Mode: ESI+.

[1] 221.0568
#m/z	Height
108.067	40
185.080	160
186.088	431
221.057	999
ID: Likely formula C10H9ClN4 ([M+H]+, ion C10H10ClN4+). Confidence 0.98. Observed at 52 s.
Chance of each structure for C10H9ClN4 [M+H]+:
15% 4-N-(6-chloropyridazin-3-yl)benzene-1,4-diamine, Nc1ccc(Nc2ccc(Cl)nn2)cc1
4% 4-N-(5-chloropyrimidin-2-yl)benzene-1,4-diamine, Nc1ccc(Nc2ncc(Cl)cn2)cc1
3% Nc1ccc(Nc2nccc(Cl)n2)cc1 (in silico)
78% not listed

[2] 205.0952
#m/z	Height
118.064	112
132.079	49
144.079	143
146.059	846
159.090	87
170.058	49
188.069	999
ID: Putatively Tryptophan (C11H12N2O2, [M+H]+): NC(Cc1c[nH]c2ccccc12)C(=O)O Ambiguous: O=C(O)CNCc1c[nH]c2ccccc12 fits too. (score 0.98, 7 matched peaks). Observed at 52 s.

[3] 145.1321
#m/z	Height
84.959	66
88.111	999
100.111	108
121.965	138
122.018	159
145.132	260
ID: Peaks explained: 100.111 C6H14N+, 88.111 C5H14N+. Likely formula C7H16N2O ([M+H]+, ion C7H17N2O+). Likely class: Carboxylic acids and derivatives. Confidence 0.99. Observed at 55 s.
Chance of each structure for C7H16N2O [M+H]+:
4% 2-amino-N-(3-methylbutyl)acetamide, CC(C)CCNC(=O)CN (in silico)
4% 2-amino-N-(2-methylbutyl)acetamide, CCC(C)CNC(=O)CN (in silico)
3% 2-amino-N-pentylacetamide, CCCCCNC(=O)CN (in silico)
89% not listed

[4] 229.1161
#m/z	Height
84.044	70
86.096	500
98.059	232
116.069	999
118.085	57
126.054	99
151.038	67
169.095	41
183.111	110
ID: Likely formula C10H16N2O4 ([M+H]+, ion C10H17N2O4+). Likely class: Carboxylic acids and derivatives. Confidence 0.72. Observed at 55 s.

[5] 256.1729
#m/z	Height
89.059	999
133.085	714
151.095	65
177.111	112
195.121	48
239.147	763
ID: Best structure, with high confidence: pentaethylene glycol, OCCOCCOCCOCCOCCO (C10H22O6, [M+NH4]+). Likely class: Organooxygen compounds. Confidence 0.91. Observed at 55 s.
Chance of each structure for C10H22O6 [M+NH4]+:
91% pentaethylene glycol, OCCOCCOCCOCCOCCO
9% not listed

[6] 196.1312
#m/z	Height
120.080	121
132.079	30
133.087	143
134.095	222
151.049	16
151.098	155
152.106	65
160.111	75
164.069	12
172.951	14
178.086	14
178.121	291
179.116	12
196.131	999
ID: [M+H]+, C11H17NO2, c1cc(C)ccc1N(CCO)CCO, 2,2'-[(4-Methylphenyl)imino]diethanol [level 2] Regioisomers cannot be ruled out by MS2. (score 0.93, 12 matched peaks). Observed at 58 s.

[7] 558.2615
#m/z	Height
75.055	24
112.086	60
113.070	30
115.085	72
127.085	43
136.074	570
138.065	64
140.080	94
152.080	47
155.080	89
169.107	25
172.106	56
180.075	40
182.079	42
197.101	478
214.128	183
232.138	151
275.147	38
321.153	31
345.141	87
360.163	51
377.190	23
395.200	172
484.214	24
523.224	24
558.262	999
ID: Likely formula C26H35N7O7 ([M+H]+, ion C26H36N7O7+). Likely class: Polypeptides. Confidence 1.00. Observed at 60 s.
Chance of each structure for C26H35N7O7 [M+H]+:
13% N=C(N)NCCCC(NC(=O)CN)C(=O)NC(Cc1ccc(O)cc1)C(=O)NC(Cc1ccc(O)cc1)C(=O)O (in silico)
87% not listed

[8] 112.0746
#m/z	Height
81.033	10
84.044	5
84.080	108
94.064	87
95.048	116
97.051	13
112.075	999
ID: Likely formula C6H9NO ([M+H]+, ion C6H10NO+). Confidence 0.91. Observed at 63 s.
Chance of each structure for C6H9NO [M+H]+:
13% 5-Imino-2-methyl-1-cyclopenten-1-ol, CC1=C(O)C(=N)CC1
4% 3-methyl-3,4-dihydro-1H-pyridin-2-one, CC1CC=CNC1=O
3% 3-amino-2-methylcyclopent-2-en-1-one, CC1=C(N)CCC1=O
80% not listed

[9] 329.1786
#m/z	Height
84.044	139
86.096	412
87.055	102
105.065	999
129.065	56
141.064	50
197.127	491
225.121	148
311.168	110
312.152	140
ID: Main product ions: 197.127 C10H17N2O2+, 105.065 C3H9N2O2+. Likely formula C14H24N4O5 ([M+H]+, ion C14H25N4O5+). Confidence 0.93. Observed at 66 s.
Chance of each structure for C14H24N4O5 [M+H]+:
19% CC(C)CC(NC(=O)C1CCC(=O)N1)C(=O)NC(CO)C(N)=O (in silico)
81% not listed

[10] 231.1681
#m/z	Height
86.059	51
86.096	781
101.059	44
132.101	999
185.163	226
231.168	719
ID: Likely formula C11H22N2O3 ([M+H]+, ion C11H23N2O3+). Confidence 0.98. Observed at 67 s.
Chance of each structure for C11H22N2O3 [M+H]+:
6% Valylleucine, CC(C)CC(NC(=O)C(N)C(C)C)C(=O)O
6% ValylIsoleucine, CCC(C)C(NC(=O)C(N)C(C)C)C(=O)O
88% not listed

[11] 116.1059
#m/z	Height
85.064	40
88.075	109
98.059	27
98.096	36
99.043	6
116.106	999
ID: The ion is C6H14NO+. Confidence 1.00. Observed at 71 s.

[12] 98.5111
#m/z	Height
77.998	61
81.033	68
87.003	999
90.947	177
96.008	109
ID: No annotation. Observed at 75 s.

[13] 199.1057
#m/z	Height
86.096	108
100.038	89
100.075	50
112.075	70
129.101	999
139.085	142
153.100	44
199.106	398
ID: Fragment formulas: 139.085 C7H11N2O+, 129.101 C6H13N2O+. The ion is C9H15N2O3+. Confidence 1.00. Observed at 76 s.

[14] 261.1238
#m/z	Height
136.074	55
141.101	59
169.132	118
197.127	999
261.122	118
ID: Likely formula C11H20N2O3S ([M+H]+, ion C11H21N2O3S+). Confidence 0.96. Observed at 77 s.

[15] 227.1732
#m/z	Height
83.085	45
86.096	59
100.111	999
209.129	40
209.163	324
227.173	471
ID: The ion is C12H23N2O2+. Confidence 1.00. Observed at 79 s.

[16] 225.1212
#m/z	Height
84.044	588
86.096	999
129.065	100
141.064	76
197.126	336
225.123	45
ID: The ion is C11H17N2O3+. Likely class: Carboxylic acids and derivatives. Confidence 1.00. Observed at 80 s.

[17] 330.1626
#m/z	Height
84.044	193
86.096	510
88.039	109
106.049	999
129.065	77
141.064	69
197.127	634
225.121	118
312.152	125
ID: Peaks explained: 312.152 C14H22N3O5+, 225.121 C11H17N2O3+, 197.127 C10H17N2O2+, 106.049 C3H8NO3+, 86.096 C5H12N+, 84.044 C4H6NO+. The ion is C14H24N3O6+. Likely class: Carboxylic acids and derivatives. Confidence 1.00. Observed at 81 s.
Chance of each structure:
12% Glu-Leu-Ser, CC(C)CC(NC(=O)C(N)CCC(=O)O)C(=O)NC(CO)C(=O)O as [M+H-H2O]+
7% CC(C)CC(NC(=O)C1CCC(=O)N1)C(=O)NC(CO)C(=O)O as [M+H]+ (in silico)
4% Glu-Ile-Ser, CCC(C)C(NC(=O)C(N)CCC(=O)O)C(=O)NC(CO)C(=O)O as [M+H-H2O]+
77% not listed

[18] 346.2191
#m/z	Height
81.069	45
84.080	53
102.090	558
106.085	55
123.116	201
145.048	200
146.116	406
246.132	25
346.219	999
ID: The ion is C17H32NO6+. Confidence 0.95. Observed at 82 s.

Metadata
Species: Homo sapiens
Mass spectrometer: Q Exactive
Extract: methanol-water (1:1)
Material: tooth powder
Method: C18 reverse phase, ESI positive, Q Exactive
Clinical group: no disease reported
Study: phase2 1000 teeth
Tags: Teeth, Stains
Accession: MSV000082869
